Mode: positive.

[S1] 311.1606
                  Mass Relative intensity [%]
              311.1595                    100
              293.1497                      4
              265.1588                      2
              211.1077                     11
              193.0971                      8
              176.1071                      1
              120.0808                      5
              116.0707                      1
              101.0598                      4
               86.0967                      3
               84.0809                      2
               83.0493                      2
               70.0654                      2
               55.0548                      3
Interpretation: Tentative composition C15H23N2O5+. (p = 0.68). Observed at 1.9 min.
Fragment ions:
  55.0548 C4H7+
  70.0654 C4H8N+
  83.0493 C5H7O+
  84.0809 C5H10N+
  86.0967 C5H12N+
  101.0598 C5H9O2+
  116.0707 C5H10NO2+ loss of C10H13NO3
  120.0808 C8H10N+ loss of C7H13NO5
  176.1071 C11H14NO+ loss of C4H9NO4
  193.0971 C10H13N2O2+ loss of C5H10O3
  211.1077 C10H15N2O3+ loss of C5H8O2
  293.1497 C15H21N2O4+ loss of H2O
  311.1595 C15H23N2O5+ (precursor)
Structure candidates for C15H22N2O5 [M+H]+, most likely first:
  5-[[3-(4-carboxybutoxy)-2-pyridinyl]amino]pentanoic acid, O=C(O)CCCCNc1ncccc1OCCCCC(=O)O: 31%
  O=C(O)CCCCN(CCCCC(=O)O)c1ncccc1O (in silico): 3%
  none of these: 66%

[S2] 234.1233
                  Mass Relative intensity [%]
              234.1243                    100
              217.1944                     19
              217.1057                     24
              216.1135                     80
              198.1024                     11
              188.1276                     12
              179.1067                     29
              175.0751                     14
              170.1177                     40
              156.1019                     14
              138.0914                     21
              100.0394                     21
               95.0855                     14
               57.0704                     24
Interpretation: The ion is C12H16N3O2+. (p = 0.98). Observed at 2.0 min.
Fragment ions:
  57.0704 C4H9+ loss of C8H7N3O2
  95.0855 C7H11+ loss of C5H5N3O2
  100.0394 C4H6NO2+ loss of C8H10N2
  138.0914 C8H12NO+ loss of C4H4N2O
  156.1019 C8H14NO2+ loss of C4H2N2
  175.0751 C11H11O2+ loss of CH5N3
  179.1067 C11H15O2+ loss of CHN3
  198.1024 C12H12N3+ loss of 2 H2O
  216.1135 C12H14N3O+ loss of H2O
  234.1243 C12H16N3O2+ (precursor)

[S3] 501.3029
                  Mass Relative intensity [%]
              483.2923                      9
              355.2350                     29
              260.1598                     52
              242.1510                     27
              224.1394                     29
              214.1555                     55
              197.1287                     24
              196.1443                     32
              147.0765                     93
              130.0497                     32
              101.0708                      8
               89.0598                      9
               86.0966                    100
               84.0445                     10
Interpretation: Likely formula C22H40N6O7 ([M+H]+, ion C22H41N6O7+). (p = 0.98). Observed at 2.0 min.
Fragment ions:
  84.0445 C4H6NO+
  86.0966 C5H12N+
  89.0598 C4H9O2+
  101.0708 C4H9N2O+
  130.0497 C5H8NO3+
  147.0765 C5H11N2O3+
  196.1443 C10H18N3O+
  197.1287 C10H17N2O2+
  214.1555 C10H20N3O2+
  224.1394 C11H18N3O2+
  242.1510 C11H20N3O3+
  260.1598 C11H22N3O4+
  355.2350 C17H31N4O4+ loss of C5H10N2O3
  483.2923 C22H39N6O6+ loss of H2O
Structure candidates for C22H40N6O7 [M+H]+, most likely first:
  CC(C)CC(NC(=O)C(N)CCC(N)=O)C(=O)NC(CC(C)C)C(=O)NC(CCC(N)=O)C(=O)O (in silico): 11%
  CCC(C)C(NC(=O)C(N)CCC(N)=O)C(=O)NC(CC(C)C)C(=O)NC(CCC(N)=O)C(=O)O (in silico): 4%
  none of these: 85%

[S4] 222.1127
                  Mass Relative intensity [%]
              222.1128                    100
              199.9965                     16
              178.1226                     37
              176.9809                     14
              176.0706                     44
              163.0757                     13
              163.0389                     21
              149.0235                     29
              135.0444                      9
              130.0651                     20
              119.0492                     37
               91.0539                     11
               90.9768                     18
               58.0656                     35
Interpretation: The ion is C12H16NO3+. (p = 0.98). Observed at 2.0 min.
Fragment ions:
  58.0656 C3H8N+ loss of C9H8O3
  91.0539 C7H7+ loss of C5H9NO3
  119.0492 C8H7O+ loss of C4H9NO2
  130.0651 C9H8N+ loss of C3H8O3
  135.0444 C8H7O2+ loss of C4H9NO
  149.0235 C8H5O3+ loss of C4H11N
  163.0389 C9H7O3+ loss of C3H9N
  163.0757 C10H11O2+ loss of C2H5NO
  176.0706 C10H10NO2+ loss of C2H6O
  178.1226 C11H16NO+ loss of CO2
  222.1128 C12H16NO3+ (precursor)

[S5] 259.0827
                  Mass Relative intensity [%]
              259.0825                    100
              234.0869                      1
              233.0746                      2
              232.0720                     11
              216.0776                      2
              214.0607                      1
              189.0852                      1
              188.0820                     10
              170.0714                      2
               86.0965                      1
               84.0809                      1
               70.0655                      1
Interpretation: Likely formula C12H10N4O3 ([M+H]+, ion C12H11N4O3+). (p = 0.96). Observed at 2.0 min.
Fragment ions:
  170.0714 C10H8N3+ loss of C2H3NO3
  188.0820 C10H10N3O+ loss of C2HNO2
  214.0607 C11H8N3O2+ loss of CH3NO
  216.0776 C11H10N3O2+ loss of HNCO
  232.0720 C11H10N3O3+ loss of HCN
  259.0825 C12H11N4O3+ (precursor)
Structure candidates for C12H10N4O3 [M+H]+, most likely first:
  8-methoxy-7-methyl-1H-benzo[g]pteridine-2,4-dione, COc1cc2nc3[nH]c(=O)[nH]c(=O)c3nc2cc1C: 9%
  11-hydroxylumichrome, Cc1cc2nc3[nH]c(=O)[nH]c(=O)c3nc2cc1CO: 7%
  none of these: 84%

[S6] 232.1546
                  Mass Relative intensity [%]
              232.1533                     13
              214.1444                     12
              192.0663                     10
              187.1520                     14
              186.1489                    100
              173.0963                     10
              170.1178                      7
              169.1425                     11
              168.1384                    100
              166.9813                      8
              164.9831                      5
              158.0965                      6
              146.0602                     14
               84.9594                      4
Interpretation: The ion is C11H22NO4+. (p = 1.00). Observed at 2.0 min.
Fragment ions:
  168.1384 C10H18NO+ loss of CH2O2 + H2O
  170.1178 C9H16NO2+ loss of C2H6O2
  186.1489 C10H20NO2+ loss of CH2O2
  214.1444 C11H20NO3+ loss of H2O
  232.1533 C11H22NO4+ (precursor)

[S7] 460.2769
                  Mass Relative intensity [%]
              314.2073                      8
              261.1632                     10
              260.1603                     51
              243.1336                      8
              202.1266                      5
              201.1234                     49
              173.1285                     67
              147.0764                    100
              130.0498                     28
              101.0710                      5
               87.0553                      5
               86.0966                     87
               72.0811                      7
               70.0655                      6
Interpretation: Likely formula C20H37N5O7 ([M+H]+, ion C20H38N5O7+). (p = 0.99). Observed at 2.1 min.
Fragment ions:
  70.0655 C4H8N+
  72.0811 C4H10N+
  86.0966 C5H12N+
  87.0553 C3H7N2O+
  101.0710 C4H9N2O+
  130.0498 C5H8NO3+
  147.0764 C5H11N2O3+
  173.1285 C8H17N2O2+
  201.1234 C9H17N2O3+
  243.1336 C11H19N2O4+
  260.1603 C11H22N3O4+
  314.2073 C15H28N3O4+ loss of C5H10N2O3

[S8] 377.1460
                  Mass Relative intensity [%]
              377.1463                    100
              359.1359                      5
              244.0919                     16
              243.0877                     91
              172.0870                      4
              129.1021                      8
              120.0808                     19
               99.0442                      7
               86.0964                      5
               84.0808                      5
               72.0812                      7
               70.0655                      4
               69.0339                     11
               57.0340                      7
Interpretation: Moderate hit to Riboflavin, Cc1cc2nc3c(=O)[nH]c(=O)nc-3n(CC(O)C(O)C(O)CO)c2cc1C; C17H20N4O6 as [M+H]+. The formula is firmer than the structure. Observed at 2.1 min.
Fragment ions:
  57.0340 C3H5O+
  69.0339 C4H5O+
  99.0442 C5H7O2+
  172.0870 C10H10N3+
  359.1359 C17H19N4O5+ loss of H2O
  377.1463 C17H21N4O6+ (precursor)

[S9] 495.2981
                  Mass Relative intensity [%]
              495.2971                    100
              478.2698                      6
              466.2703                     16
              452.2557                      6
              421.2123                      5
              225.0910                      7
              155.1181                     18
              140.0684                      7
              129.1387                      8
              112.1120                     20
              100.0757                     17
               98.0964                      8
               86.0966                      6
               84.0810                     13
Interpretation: Likely formula C28H38N4O4 ([M+H]+, ion C28H39N4O4+). Class: Macrolactams. (p = 0.93). Observed at 2.1 min.
Fragment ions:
  84.0810 C5H10N+
  86.0966 C5H12N+
  98.0964 C6H12N+
  100.0757 C5H10NO+
  112.1120 C7H14N+
  129.1387 C7H17N2+
  140.0684 C5H8N4O+•
  155.1181 C8H15N2O+
  225.0910 C15H13O2+
  421.2123 C25H29N2O4+ loss of C3H10N2
  452.2557 C26H34N3O4+ loss of C2H5N
  466.2703 C27H36N3O4+ loss of CH3N
  478.2698 C28H36N3O4+ loss of NH3
  495.2971 C28H39N4O4+ (precursor)
Structure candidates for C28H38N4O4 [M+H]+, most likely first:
  O=C1CC2NCCCNCCCCN(CCCN1)C(=O)CCc1ccc(O)c(c1)Oc1ccc2cc1 (in silico): 17%
  O=C1CC2NCCCNCCCCN(CCCN1)C(=O)C(Cc1ccc(O)cc1)c1cc2ccc1O (in silico): 3%
  none of these: 80%

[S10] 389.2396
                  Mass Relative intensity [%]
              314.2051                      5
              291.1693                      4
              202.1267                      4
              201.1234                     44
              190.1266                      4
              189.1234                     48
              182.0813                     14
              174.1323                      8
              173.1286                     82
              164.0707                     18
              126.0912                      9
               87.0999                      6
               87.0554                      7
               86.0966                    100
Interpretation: Likely formula C17H32N4O6 ([M+H]+, ion C17H33N4O6+). (p = 0.97). Observed at 2.2 min.
Fragment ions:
  86.0966 C5H12N+
  87.0554 C3H7N2O+
  126.0912 C7H12NO+
  164.0707 C9H10NO2+
  173.1286 C8H17N2O2+
  182.0813 C9H12NO3+
  189.1234 C8H17N2O3+
  201.1234 C9H17N2O3+ loss of C8H16N2O3
  291.1693 C16H23N2O3+ loss of CH10N2O3
  314.2051 C15H28N3O4+ loss of C2H5NO2
Structure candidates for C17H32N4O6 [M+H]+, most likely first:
  CC(C)CC(NC(=O)C(N)CO)C(=O)NC(CC(C)C)C(=O)NCC(=O)O (in silico): 12%
  CCC(C)C(NC(=O)C(N)CO)C(=O)NC(CC(C)C)C(=O)NCC(=O)O (in silico): 3%
  none of these: 85%

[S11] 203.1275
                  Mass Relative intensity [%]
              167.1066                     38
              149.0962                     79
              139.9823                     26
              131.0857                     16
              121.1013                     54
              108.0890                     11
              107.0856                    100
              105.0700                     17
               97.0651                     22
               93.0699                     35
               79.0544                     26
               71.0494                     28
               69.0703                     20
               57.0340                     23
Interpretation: Likely formula C10H18O4 ([M+H]+, ion C10H19O4+). (p = 0.95). Observed at 2.2 min.
Fragment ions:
  57.0340 C3H5O+ loss of C7H14O3
  69.0703 C5H9+ loss of C5H10O4
  71.0494 C4H7O+ loss of C6H12O3
  79.0544 C6H7+ loss of C4H12O4
  93.0699 C7H9+ loss of C3H10O4
  97.0651 C6H9O+ loss of C4H10O3
  105.0700 C8H9+ loss of C2H10O4
  107.0856 C8H11+ loss of C2H8O4
  121.1013 C9H13+ loss of CH6O4
  131.0857 C10H11+ loss of H8O4
  149.0962 C10H13O+ loss of 3 H2O
  167.1066 C10H15O2+ loss of 2 H2O

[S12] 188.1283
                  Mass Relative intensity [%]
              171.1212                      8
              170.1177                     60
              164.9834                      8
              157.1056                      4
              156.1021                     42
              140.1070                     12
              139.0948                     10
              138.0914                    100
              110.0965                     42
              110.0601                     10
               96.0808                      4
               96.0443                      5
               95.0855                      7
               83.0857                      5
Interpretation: Likely formula C9H17NO3 ([M+H]+, ion C9H18NO3+). (p = 0.99). Observed at 2.2 min.
Fragment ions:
  83.0857 C6H11+ loss of C3H7NO3
  95.0855 C7H11+ loss of C2H7NO3
  96.0443 C5H6NO+ loss of C4H12O2
  96.0808 C6H10N+ loss of C3H8O3
  110.0601 C6H8NO+ loss of C3H10O2
  110.0965 C7H12N+ loss of C2H6O3
  138.0914 C8H12NO+ loss of CH6O2
  140.1070 C8H14NO+ loss of CH4O2
  156.1021 C8H14NO2+ loss of CH4O
  170.1177 C9H16NO2+ loss of H2O

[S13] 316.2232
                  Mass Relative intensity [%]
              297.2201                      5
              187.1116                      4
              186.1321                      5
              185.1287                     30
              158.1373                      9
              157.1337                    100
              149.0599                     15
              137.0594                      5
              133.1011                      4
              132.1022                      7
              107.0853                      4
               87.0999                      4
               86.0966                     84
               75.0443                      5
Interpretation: Likely formula C15H29N3O4 ([M+H]+, ion C15H30N3O4+). (p = 0.96). Observed at 2.3 min.
Fragment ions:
  75.0443 C3H7O2+
  86.0966 C5H12N+
  132.1022 C6H14NO2+ loss of C9H16N2O2
  137.0594 C8H9O2+ loss of C7H21N3O2
  149.0599 C9H9O2+ loss of C6H21N3O2
  157.1337 C8H17N2O+ loss of C7H13NO3
  185.1287 C9H17N2O2+ loss of C6H13NO2
Structure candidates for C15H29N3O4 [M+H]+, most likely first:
  Ala-Ile-Ile, CCC(C)C(NC(=O)C(NC(=O)C(C)N)C(C)CC)C(=O)O: 8%
  Ala-Ile-Leu, CCC(C)C(NC(=O)C(C)N)C(=O)NC(CC(C)C)C(=O)O: 6%
  Ala-Leu-Ile, CCC(C)C(NC(=O)C(CC(C)C)NC(=O)C(C)N)C(=O)O: 5%
  Ala-Leu-Leu, CC(C)CC(NC(=O)C(CC(C)C)NC(=O)C(C)N)C(=O)O: 3%
  none of these: 78%

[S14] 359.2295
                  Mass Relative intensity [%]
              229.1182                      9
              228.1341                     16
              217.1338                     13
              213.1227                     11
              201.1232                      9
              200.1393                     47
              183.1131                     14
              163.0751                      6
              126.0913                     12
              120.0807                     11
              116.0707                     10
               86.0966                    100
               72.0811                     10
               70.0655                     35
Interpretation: Likely formula C16H30N4O5 ([M+H]+, ion C16H31N4O5+). (p = 0.93). Observed at 2.3 min.
Fragment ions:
  70.0655 C4H8N+
  72.0811 C4H10N+
  86.0966 C5H12N+
  116.0707 C5H10NO2+
  120.0807 C8H10N+
  126.0913 C7H12NO+
  163.0751 C10H11O2+ loss of C6H20N4O3
  183.1131 C9H15N2O2+ loss of C7H16N2O3
  200.1393 C9H18N3O2+ loss of C7H13NO3
  201.1232 C9H17N2O3+ loss of C7H14N2O2
  213.1227 C10H17N2O3+ loss of C6H14N2O2
  217.1338 C13H17N2O+ loss of C3H14N2O4
  228.1341 C10H18N3O3+ loss of C6H13NO2
  229.1182 C10H17N2O4+ loss of C6H14N2O

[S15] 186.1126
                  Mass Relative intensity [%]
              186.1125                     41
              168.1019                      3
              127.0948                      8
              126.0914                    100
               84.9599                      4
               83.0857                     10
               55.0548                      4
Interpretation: The ion is C9H16NO3+. (p = 0.99). Observed at 2.3 min.
Fragment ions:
  83.0857 C6H11+ loss of C3H5NO3
  126.0914 C7H12NO+ loss of C2H4O2
  186.1125 C9H16NO3+ (precursor)

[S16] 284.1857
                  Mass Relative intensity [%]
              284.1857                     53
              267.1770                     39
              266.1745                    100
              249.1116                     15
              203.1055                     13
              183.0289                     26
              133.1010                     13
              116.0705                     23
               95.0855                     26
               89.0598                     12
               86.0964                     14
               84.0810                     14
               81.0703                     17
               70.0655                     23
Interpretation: The ion is C15H26NO4+. (p = 0.99). Observed at 2.3 min.
Fragment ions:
  70.0655 C4H8N+
  81.0703 C6H9+
  84.0810 C5H10N+
  86.0964 C5H12N+ loss of C10H14O4
  95.0855 C7H11+ loss of C8H15NO4
  116.0705 C5H10NO2+ loss of C10H16O2
  133.1010 C10H13+ loss of C5H13NO4
  203.1055 C13H15O2+ loss of C2H11NO2
  266.1745 C15H24NO3+ loss of H2O
  284.1857 C15H26NO4+ (precursor)

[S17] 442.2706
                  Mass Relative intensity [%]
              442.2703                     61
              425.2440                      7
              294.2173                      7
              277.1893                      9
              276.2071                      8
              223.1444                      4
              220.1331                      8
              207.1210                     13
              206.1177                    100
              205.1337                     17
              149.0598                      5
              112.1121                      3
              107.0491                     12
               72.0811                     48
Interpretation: Likely formula C25H35N3O4 ([M+H]+, ion C25H36N3O4+). (p = 0.96). Observed at 2.4 min.
Fragment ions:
  72.0811 C4H10N+
  107.0491 C7H7O+
  149.0598 C9H9O2+
  205.1337 C12H17N2O+
  206.1177 C12H16NO2+
  220.1331 C13H18NO2+
  276.2071 C16H26N3O+ loss of C9H10O3
  277.1893 C16H25N2O2+ loss of C9H11NO2
  294.2173 C16H28N3O2+ loss of C9H8O2
  425.2440 C25H33N2O4+ loss of NH3
  442.2703 C25H36N3O4+ (precursor)
Structure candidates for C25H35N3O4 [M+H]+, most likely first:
  NCCCCN(CCCNC(=O)CCc1ccc(O)cc1)C(=O)CCc1ccc(O)cc1 (in silico): 17%
  O=C(CCc1ccc(O)cc1)NCCCCNCCCNC(=O)CCc1ccc(O)cc1 (in silico): 3%
  none of these: 80%

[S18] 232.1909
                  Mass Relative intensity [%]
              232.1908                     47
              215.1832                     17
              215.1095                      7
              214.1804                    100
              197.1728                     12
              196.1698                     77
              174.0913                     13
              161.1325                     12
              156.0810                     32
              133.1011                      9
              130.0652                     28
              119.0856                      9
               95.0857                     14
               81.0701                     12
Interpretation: The ion is C12H26NO3+. (p = 0.91). Observed at 2.4 min.
Fragment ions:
  81.0701 C6H9+ loss of C6H17NO3
  95.0857 C7H11+ loss of C5H15NO3
  119.0856 C9H11+ loss of C3H15NO3
  133.1011 C10H13+ loss of C2H13NO3
  161.1325 C12H17+ loss of H9NO3
  196.1698 C12H22NO+ loss of 2 H2O
  214.1804 C12H24NO2+ loss of H2O
  232.1908 C12H26NO3+ (precursor)

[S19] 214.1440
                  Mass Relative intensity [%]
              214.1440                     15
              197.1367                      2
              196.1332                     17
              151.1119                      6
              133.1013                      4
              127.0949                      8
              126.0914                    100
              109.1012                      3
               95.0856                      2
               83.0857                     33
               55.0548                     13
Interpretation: The ion is C11H20NO3+. (p = 1.00). Observed at 2.4 min.
Fragment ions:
  55.0548 C4H7+ loss of C7H13NO3
  83.0857 C6H11+ loss of C5H9NO3
  126.0914 C7H12NO+ loss of C4H8O2
  133.1013 C10H13+ loss of CH7NO3
  151.1119 C10H15O+ loss of CH5NO2
  196.1332 C11H18NO2+ loss of H2O
  214.1440 C11H20NO3+ (precursor)

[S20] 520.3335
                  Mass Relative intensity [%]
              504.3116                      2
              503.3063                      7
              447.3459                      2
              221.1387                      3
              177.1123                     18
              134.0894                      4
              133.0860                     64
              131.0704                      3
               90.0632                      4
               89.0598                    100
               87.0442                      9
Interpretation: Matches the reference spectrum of undecaethylene glycol. Formula C22H46O12, ion [M+NH4]+, structure OCCOCCOCCOCCOCCOCCOCCOCCOCCOCCOCCO. Observed at 2.4 min.
Fragment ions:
  87.0442 C4H7O2+
  89.0598 C4H9O2+ (*CCOCCO)
  131.0704 C6H11O3+
  133.0860 C6H13O3+ (*CCOCCOCCO)
  177.1123 C8H17O4+ (*CCOCCOCCOCCO)
  221.1387 C10H21O5+ (*CCOCCOCCOCCOCCO)
  503.3063 C22H47O12+ loss of NH3

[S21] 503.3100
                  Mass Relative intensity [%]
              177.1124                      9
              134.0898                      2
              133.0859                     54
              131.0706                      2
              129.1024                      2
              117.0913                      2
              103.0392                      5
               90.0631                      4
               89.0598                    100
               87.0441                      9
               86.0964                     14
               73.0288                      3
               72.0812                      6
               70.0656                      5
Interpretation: Putatively undecaethylene glycol (C22H46O12, [M+H]+): OCCOCCOCCOCCOCCOCCOCCOCCOCCOCCOCCO. Observed at 2.4 min.
Fragment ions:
  87.0441 C4H7O2+
  89.0598 C4H9O2+ (*CCOCCO)
  117.0913 C6H13O2+
  131.0706 C6H11O3+
  133.0859 C6H13O3+ (*CCOCCOCCO)
  177.1124 C8H17O4+ (*CCOCCOCCOCCO)

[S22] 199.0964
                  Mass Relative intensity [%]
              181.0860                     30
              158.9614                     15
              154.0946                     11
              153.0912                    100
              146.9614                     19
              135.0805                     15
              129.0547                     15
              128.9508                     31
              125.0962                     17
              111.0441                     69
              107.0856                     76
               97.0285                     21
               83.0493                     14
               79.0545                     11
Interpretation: The ion is C10H15O4+. (p = 1.00). Observed at 2.4 min.
Fragment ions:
  79.0545 C6H7+ loss of C4H8O4
  83.0493 C5H7O+ loss of C5H8O3
  97.0285 C5H5O2+ loss of C5H10O2
  107.0856 C8H11+ loss of C2H4O4
  111.0441 C6H7O2+ loss of C4H8O2
  125.0962 C8H13O+ loss of C2H2O3
  129.0547 C6H9O3+ loss of C4H6O
  135.0805 C9H11O+ loss of CH2O2 + H2O
  153.0912 C9H13O2+ loss of CH2O2
  181.0860 C10H13O3+ loss of H2O

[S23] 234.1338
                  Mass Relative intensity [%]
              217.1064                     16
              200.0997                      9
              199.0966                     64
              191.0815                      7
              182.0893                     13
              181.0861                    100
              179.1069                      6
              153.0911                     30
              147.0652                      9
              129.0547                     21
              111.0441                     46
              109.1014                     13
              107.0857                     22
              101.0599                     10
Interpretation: Likely formula C10H16O5 ([M+NH4]+, ion C10H20NO5+). (p = 0.98). Observed at 2.4 min.
Fragment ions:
  101.0599 C5H9O2+ loss of C5H11NO3
  107.0857 C8H11+ loss of C2H9NO5
  109.1014 C8H13+ loss of C2H7NO5
  111.0441 C6H7O2+ loss of C4H13NO3
  129.0547 C6H9O3+ loss of C4H11NO2
  147.0652 C6H11O4+ loss of C4H9NO
  153.0911 C9H13O2+ loss of CH7NO3
  181.0861 C10H13O3+ loss of 2 H2O + NH3
  199.0966 C10H15O4+ loss of H2O + NH3
  217.1064 C10H17O5+ loss of NH3

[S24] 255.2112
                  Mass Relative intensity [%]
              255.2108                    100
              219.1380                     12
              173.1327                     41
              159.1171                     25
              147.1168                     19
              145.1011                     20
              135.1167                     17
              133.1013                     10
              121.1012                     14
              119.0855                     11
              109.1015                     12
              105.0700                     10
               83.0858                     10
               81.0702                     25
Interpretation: The ion is C19H27+. (p = 1.00). Observed at 2.5 min.
Fragment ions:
  81.0702 C6H9+ loss of C13H18
  83.0858 C6H11+ loss of C13H16
  105.0700 C8H9+ loss of C11H18
  109.1015 C8H13+ loss of C11H14
  119.0855 C9H11+ loss of C10H16
  121.1012 C9H13+ loss of C10H14
  133.1013 C10H13+ loss of C9H14
  135.1167 C10H15+ loss of C9H12
  145.1011 C11H13+ loss of C8H14
  147.1168 C11H15+ loss of C8H12
  159.1171 C12H15+ loss of C7H12
  173.1327 C13H17+ loss of C6H10
  255.2108 C19H27+ (precursor)

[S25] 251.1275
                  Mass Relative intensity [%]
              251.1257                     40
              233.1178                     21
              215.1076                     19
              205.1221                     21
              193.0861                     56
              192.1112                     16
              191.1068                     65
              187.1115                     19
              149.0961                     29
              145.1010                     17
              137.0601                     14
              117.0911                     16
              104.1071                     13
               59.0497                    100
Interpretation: Tentative composition C14H19O4+. (p = 0.50). Observed at 2.5 min.
Fragment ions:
  59.0497 C3H7O+ loss of C11H12O3
  117.0911 C6H13O2+ loss of C8H6O2
  137.0601 C8H9O2+ loss of C6H10O2
  145.1010 C11H13+ loss of C3H6O4
  149.0961 C10H13O+ loss of C4H6O3
  187.1115 C13H15O+ loss of CH2O2 + H2O
  191.1068 C12H15O2+ loss of C2H4O2
  193.0861 C11H13O3+ loss of C3H6O
  205.1221 C13H17O2+ loss of CH2O2
  215.1076 C14H15O2+ loss of 2 H2O
  233.1178 C14H17O3+ loss of H2O
  251.1257 C14H19O4+ (precursor)

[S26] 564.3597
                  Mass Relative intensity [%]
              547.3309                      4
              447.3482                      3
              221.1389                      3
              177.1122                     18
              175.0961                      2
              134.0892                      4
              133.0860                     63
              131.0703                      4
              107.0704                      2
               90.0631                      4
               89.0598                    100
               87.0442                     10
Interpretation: Level 2: dodecaethylene glycol | C24H50O13 | [M+NH4]+ | OCCOCCOCCOCCOCCOCCOCCOCCOCCOCCOCCOCCO. Observed at 2.5 min.
Fragment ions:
  87.0442 C4H7O2+
  89.0598 C4H9O2+ (*CCOCCO)
  131.0703 C6H11O3+
  133.0860 C6H13O3+ (*CCOCCOCCO)
  175.0961 C8H15O4+
  177.1122 C8H17O4+ (*CCOCCOCCOCCO)
  221.1389 C10H21O5+ (*CCOCCOCCOCCOCCO)
  547.3309 C24H51O13+ loss of NH3

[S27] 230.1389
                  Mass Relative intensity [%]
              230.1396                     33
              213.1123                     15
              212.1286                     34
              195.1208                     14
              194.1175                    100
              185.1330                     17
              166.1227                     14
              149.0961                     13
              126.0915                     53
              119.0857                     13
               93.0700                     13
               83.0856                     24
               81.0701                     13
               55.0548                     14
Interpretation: Likely formula C11H19NO4 ([M+H]+, ion C11H20NO4+). (p = 0.82). Observed at 2.5 min.
Fragment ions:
  55.0548 C4H7+ loss of C7H13NO4
  81.0701 C6H9+ loss of C5H11NO4
  83.0856 C6H11+ loss of C5H9NO4
  93.0700 C7H9+ loss of C4H11NO4
  119.0857 C9H11+ loss of C2H9NO4
  126.0915 C7H12NO+ loss of C4H8O3
  149.0961 C10H13O+ loss of CH7NO3
  166.1227 C10H16NO+ loss of CH2O2 + H2O
  194.1175 C11H16NO2+ loss of 2 H2O
  212.1286 C11H18NO3+ loss of H2O
  213.1123 C11H17O4+ loss of NH3
  230.1396 C11H20NO4+ (precursor)
Structure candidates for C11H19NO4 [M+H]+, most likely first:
  2-amino-8-oxo-8-prop-2-enoxyoctanoic acid, C=CCOC(=O)CCCCCC(N)C(=O)O: 8%
  7-(prop-2-enoxycarbonylamino)heptanoic acid, C=CCOC(=O)NCCCCCCC(=O)O: 3%
  none of these: 89%

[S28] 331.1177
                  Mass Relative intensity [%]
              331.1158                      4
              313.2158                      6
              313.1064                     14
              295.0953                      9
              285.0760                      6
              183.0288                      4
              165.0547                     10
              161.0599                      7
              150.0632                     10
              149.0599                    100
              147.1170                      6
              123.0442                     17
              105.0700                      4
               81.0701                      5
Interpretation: Likely formula C18H18O6 ([M+H]+, ion C18H19O6+). Class: Furanoid lignans. (p = 0.95). Observed at 2.5 min.
Fragment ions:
  81.0701 C6H9+
  123.0442 C7H7O2+
  147.1170 C11H15+ loss of C7H4O6
  149.0599 C9H9O2+ loss of C9H10O4
  161.0599 C10H9O2+ loss of C8H10O4
  165.0547 C9H9O3+ loss of C9H10O3
  285.0760 C16H13O5+ loss of C2H6O
  295.0953 C18H15O4+ loss of 2 H2O
  313.1064 C18H17O5+ loss of H2O
  331.1158 C18H19O6+ (precursor)
Structure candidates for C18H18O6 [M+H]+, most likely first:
  3,4-bis[(3,4-dihydroxyphenyl)methyl]oxolan-2-one, O=C1OCC(Cc2ccc(O)c(O)c2)C1Cc1ccc(O)c(O)c1: 13%
  O=C1OCC(Cc2cc(O)cc(O)c2)C1Cc1cc(O)cc(O)c1 (in silico): 6%
  none of these: 81%

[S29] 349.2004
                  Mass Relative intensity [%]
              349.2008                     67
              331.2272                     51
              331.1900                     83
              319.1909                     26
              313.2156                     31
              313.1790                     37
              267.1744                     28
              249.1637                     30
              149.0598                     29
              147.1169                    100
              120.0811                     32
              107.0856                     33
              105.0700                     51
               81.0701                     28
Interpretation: Formula only (level 4): ion C20H29O5+; adduct uncertain. Observed at 2.6 min.
Fragment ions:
  81.0701 C6H9+
  105.0700 C8H9+
  107.0856 C8H11+
  147.1169 C11H15+
  149.0598 C9H9O2+
  249.1637 C19H21+ loss of CH8O5
  267.1744 C19H23O+ loss of CH6O4
  313.1790 C20H25O3+ loss of 2 H2O
  319.1909 C19H27O4+ loss of CH2O
  331.1900 C20H27O4+ loss of H2O
  349.2008 C20H29O5+ (precursor)

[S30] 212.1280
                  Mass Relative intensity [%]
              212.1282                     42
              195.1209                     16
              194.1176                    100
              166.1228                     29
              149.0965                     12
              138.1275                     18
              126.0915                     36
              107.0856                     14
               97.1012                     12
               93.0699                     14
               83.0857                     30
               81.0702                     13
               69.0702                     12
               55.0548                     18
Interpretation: The ion is C11H18NO3+. (p = 0.99). Observed at 2.6 min.
Fragment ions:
  55.0548 C4H7+ loss of C7H11NO3
  69.0702 C5H9+ loss of C6H9NO3
  81.0702 C6H9+ loss of C5H9NO3
  83.0857 C6H11+ loss of C5H7NO3
  93.0699 C7H9+ loss of C4H9NO3
  97.1012 C7H13+ loss of C4H5NO3
  107.0856 C8H11+ loss of C3H7NO3
  126.0915 C7H12NO+ loss of C4H6O2
  138.1275 C9H16N+ loss of C2H2O3
  149.0965 C10H13O+ loss of CH5NO2
  166.1228 C10H16NO+ loss of CH2O2
  194.1176 C11H16NO2+ loss of H2O
  212.1282 C11H18NO3+ (precursor)

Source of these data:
Source: Rattus norvegicus
Mass spectrometer: Q Exactive
Sample metadata: material: feces
Title: ONR RatStudy
